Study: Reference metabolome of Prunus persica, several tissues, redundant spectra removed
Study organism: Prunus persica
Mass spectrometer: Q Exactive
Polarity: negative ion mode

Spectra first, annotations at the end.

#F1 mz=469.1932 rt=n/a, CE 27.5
59.0139:100[C2H3O2-] 409.1715:23[C17H29O11- (C2H4O2 lost)] 61.9883:23 71.0139:23[C3H3O2-] 101.0245:18[C4H5O3-] 89.0246:12[C3H5O3-] 161.0455:12[C6H9O5-] 85.0297:11[C4H5O2-] 113.0247:10[C5H5O3-] 73.0294:8[C3H5O2-]
#F2 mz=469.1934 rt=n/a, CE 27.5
59.0139:100[C2H3O2-] 71.0138:21[C3H3O2-] 161.0454:20[C6H9O5-] 101.0245:14[C4H5O3-] 85.0296:13[C4H5O2-] 409.1728:11[C17H29O11- (C2H4O2 lost)] 113.0246:9[C5H5O3-] 73.0294:8[C3H5O2-] 61.9884:5 109.0297:5[C6H5O2-]
#F3 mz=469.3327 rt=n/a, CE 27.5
469.3331:100[precursor] 377.2866:1[C27H37O- (C3H8O3 lost)] 393.3181:1[C28H41O- (C2H4O3 lost)] 423.3283:1[C29H43O2- (CH2O2 lost)]
#F4 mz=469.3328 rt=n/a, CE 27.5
469.3342:100[precursor] 425.3437:67[C29H45O2- (CO2 lost)] 451.3226:15[C30H43O3- (H2O lost)] 409.3115:13 405.3183:7[C29H41O- (CH2O2 + H2O lost)] 423.3285:3[C29H43O2- (CH2O2 lost)] 59.0140:3 97.0662:2 69.0346:2 439.3237:2[C29H43O3- (CH2O lost)]
#F5 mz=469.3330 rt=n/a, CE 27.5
469.3333:100[precursor] 423.3278:70[C29H43O2- (CH2O2 lost)] 425.3437:11[C29H45O2- (CO2 lost)] 393.2816:3[C27H37O2- (C3H8O2 lost)] 407.2948:3[C28H39O2- (C2H6O2 lost)] 409.3146:3 57.0344:1 424.3321:1 83.0503:1
#F6 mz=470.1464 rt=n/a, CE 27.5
160.0167:100 175.0401:85[C10H7O3-] 470.1463:31[precursor] 132.0217:25 134.0374:20[C8H6O2-•] 193.0508:13[C10H9O4-] 337.0940:8[C16H17O8- (C8H7NO lost)] 71.0139:5[C3H3O2-] 85.0295:3 101.0244:3
#F7 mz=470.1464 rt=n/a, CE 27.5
160.0168:100 175.0403:85[C10H7O3-] 470.1464:31[precursor] 132.0219:22 134.0375:18[C8H6O2-•] 193.0508:13[C10H9O4-] 337.0936:10[C16H17O8- (C8H7NO lost)] 71.0138:5[C3H3O2-] 113.0243:3 101.0246:3
#F8 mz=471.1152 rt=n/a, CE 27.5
193.0509:100[C10H9O4-] 134.0376:61[C8H6O2-•] 178.0274:41[C9H6O4-•] 149.0611:18[C9H9O2-] 355.1042:17[C16H19O9- (C4H4O4 lost)] 71.0139:11[C3H3O2-] 137.0247:10[C7H5O3-] 59.0139:7[C2H3O2-] 115.0039:6[C4H3O4-] 249.0777:6[C13H13O5-]
#F9 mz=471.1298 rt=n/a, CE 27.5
121.0295:100[C7H5O2-] 349.0934:50[C17H17O8- (C7H6O2 lost)] 134.0373:42[C8H6O2-•] 173.0456:39[C7H9O5-] 59.0139:30[C2H3O2-] 193.0507:28[C10H9O4-] 160.0167:25 93.0346:18[C6H5O-] 175.0401:16[C10H7O3-] 177.0193:14[C9H5O4-]
#F10 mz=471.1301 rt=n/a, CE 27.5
173.0456:100[C7H9O5-] 295.0829:26[C14H15O7- (C10H8O3 lost)] 121.0296:25[C7H5O2-] 93.0346:24[C6H5O-] 137.0245:6[C7H5O3-] 111.0453:6[C6H7O2-] 155.0352:4[C7H7O4-] 67.0190:4[C4H3O-] 71.0138:3 59.0139:3
#F11 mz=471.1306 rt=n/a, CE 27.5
145.0297:100[C9H5O2-] 117.0347:29[C8H5O-] 119.0503:14[C8H7O-] 163.0403:12[C9H7O3-] 307.0828:8 471.1303:7[precursor] 161.0608:4[C10H9O2-] 265.0719:4[C13H13O6-] 59.0139:3 187.0403:2[C11H7O3-]
#F12 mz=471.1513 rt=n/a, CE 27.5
160.0168:100 175.0403:98[C10H7O3-] 397.1146:59[C18H21O10- (C3H6O2 lost)] 193.0508:45[C10H9O4-] 134.0376:43[C8H6O2-•] 235.0615:25[C12H11O5-] 59.0139:21[C2H3O2-] 85.0295:19[C4H5O2-] 71.0139:18[C3H3O2-] 132.0217:16
#F13 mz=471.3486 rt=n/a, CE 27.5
471.3503:100[precursor] 407.3324:6[C29H43O- (CH2O2 + H2O lost)] 441.3408:1 60.9933:1[CHO3-] 320.2177:1 453.3419:1 357.9508:1 363.9973:1 193.0809:1 256.9301:1
#F14 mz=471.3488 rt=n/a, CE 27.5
471.3491:100[precursor] 453.3384:61[C30H45O3- (H2O lost)] 451.3224:13 407.3326:12[C29H43O- (CH2O2 + H2O lost)] 405.3149:7 97.0659:6[C6H9O-] 391.3025:6[C28H39O- (C2H8O3 lost)] 441.3405:1 389.2861:1 437.3058:1
#F15 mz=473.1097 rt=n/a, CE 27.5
137.0245:100[C7H5O3-] 121.0296:62[C7H5O2-] 93.0346:59[C6H5O-] 173.0457:38[C7H9O5-] 59.0139:15[C2H3O2-] 133.0297:12[C8H5O2-] 295.0834:6[C14H15O7- (C9H6O4 lost)] 155.0349:6[C7H7O4-] 135.0453:5[C8H7O2-] 311.0774:5[C14H15O8- (C9H6O3 lost)]
#F16 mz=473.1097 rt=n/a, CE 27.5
137.0245:100[C7H5O3-] 173.0456:48[C7H9O5-] 93.0345:46[C6H5O-] 311.0781:11[C14H15O8- (C9H6O3 lost)] 111.0452:2 59.0138:2 67.0190:1 135.0453:1 155.0354:1 71.0139:1
#F17 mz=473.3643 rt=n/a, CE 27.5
473.3665:100[precursor] 413.3434:8[C28H45O2- (C2H4O2 lost)] 71.0502:3[C4H7O-] 78.9592:2 411.3307:2 409.3476:1[C29H45O- (CH2O2 + H2O lost)]
#F18 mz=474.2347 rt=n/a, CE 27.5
387.2031:100[C19H31O8- (C3H5NO2 lost)] 59.0139:58[C2H3O2-] 89.0244:22[C3H5O3-] 71.0138:21[C3H3O2-] 101.0245:18[C4H5O3-] 191.0563:15[C7H11O6-] 85.0296:11[C4H5O2-] 113.0244:11[C5H5O3-] 119.0351:9[C4H7O4-] 225.1500:9[C13H21O3-]
#F19 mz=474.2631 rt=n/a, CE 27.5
277.2178:100[C18H29O2- (C5H12NO5P lost)] 78.9591:32[O3P-] 474.2624:29[precursor] 61.9884:11 59.0139:11[C2H3O2-] 196.0382:6[C5H11NO5P-] 140.0122:3 301.9710:3 125.0900:3 201.7857:3
#F20 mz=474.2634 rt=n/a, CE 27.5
277.2176:100[C18H29O2- (C5H12NO5P lost)] 59.0139:15[C2H3O2-] 474.2604:11[precursor] 78.9590:7[O3P-] 61.9884:1 214.0486:1 140.0119:1

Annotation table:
F1 (469.1932): Ion formula C19H33O13-; adduct and structure open. Likely class: Fatty Acyls.
F2 (469.1934): Ion formula C19H33O13-; adduct and structure open. Likely class: Fatty Acyls.
F3 (469.3327): Ion formula C30H45O4-; adduct and structure open.
F4 (469.3328): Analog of arjunic acid (CC1(C)CCC2(C(=O)O)CCC3(C)C(=CCC4C5(C)CC(O)C(O)C(C)(C)C5CCC43C)C2C1O); mass difference -18.0106, -H2O. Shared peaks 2, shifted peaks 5. Ion formula C30H45O4-. Suggests water lost: an anhydro form, or an in-source dehydration ion of the same compound. The link is tentative.
F5 (469.3330): Ion formula C30H45O4-; adduct and structure open. Likely class: Prenol lipids.
F6 (470.1464): Ion C24H24NO9-, likely [M-H]- of C24H25NO9; structure open. Likely class: Organooxygen compounds.
F7 (470.1464): Ion C24H24NO9-, likely [M-H]- of C24H25NO9; structure open. Likely class: Organooxygen compounds.
F8 (471.1152): Ion C20H23O13-, likely [M-H]- of C20H24O13; structure open.
Chance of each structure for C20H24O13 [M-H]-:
0.13 COc1cc(C=CC(=O)OC(CC(=O)O)C(=O)O)ccc1OC1OC(CO)C(O)C(O)C1O (in silico)
0.87 other
F9 (471.1298): Ion C24H23O10-, likely [M-H]- of C24H24O10; structure open. Likely class: Organooxygen compounds.
F10 (471.1301): Ion C24H23O10-, likely [M-H]- of C24H24O10; structure open. Likely class: Organooxygen compounds.
F11 (471.1306): [M-H]- of [(4E)-7-acetyloxy-6-hydroxy-2-methyl-10-oxo-2,3,6,7,8,9-hexahydrooxecin-3-yl] (E)-but-2-enoate (C24H24O10); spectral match. O=C(C=Cc1ccc(O)cc1)OCC1OC(OC(=O)C=Cc2ccc(O)cc2)C(O)C(O)C1O Stereochemistry is not determined. Compound class: Cinnamic acids and derivatives.
F12 (471.1513): Ion formula C21H27O12-; adduct and structure open.
F13 (471.3486): Ion formula C30H47O4-; adduct and structure open. Likely class: Prenol lipids.
F14 (471.3488): Ion formula C30H47O4-; adduct and structure open. Likely class: Prenol lipids.
F15 (473.1097): Ion C23H21O11-, likely [M-H]- of C23H22O11; structure open. Likely class: Organooxygen compounds.
Chance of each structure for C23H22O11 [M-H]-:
0.30 O=C(C=Cc1ccc(O)c(O)c1)OC1CC(O)(C(=O)O)CC(O)C1OC(=O)c1ccc(O)cc1
0.03 O=C(C=Cc1ccc(O)c(O)c1)OC1C(O)CC(O)(C(=O)O)CC1OC(=O)c1ccc(O)cc1 (in silico)
0.67 other
F16 (473.1097): Ion C23H21O11-, likely [M-H]- of C23H22O11; structure open. Likely class: Organooxygen compounds.
Chance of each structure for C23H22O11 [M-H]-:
0.30 O=C(C=Cc1ccc(O)c(O)c1)OC1CC(O)(C(=O)O)CC(O)C1OC(=O)c1ccc(O)cc1
0.03 O=C(C=Cc1ccc(O)c(O)c1)OC1C(O)CC(O)(C(=O)O)CC1OC(=O)c1ccc(O)cc1 (in silico)
0.67 other
F17 (473.3643): Ion formula C30H49O4-; adduct and structure open. Likely class: Prenol lipids.
F18 (474.2347): Ion formula probably C22H36NO10-.
F19 (474.2631): Fragments are those of a lysophosphatidylethanolamine. Mass fits LPE 18:3, C23H42NO7P, as [M-H]-. Double-bond position and branching are not determined.
F20 (474.2634): lysophosphatidylethanolamine; LPE 18:3; C23H42NO7P; [M-H]-.
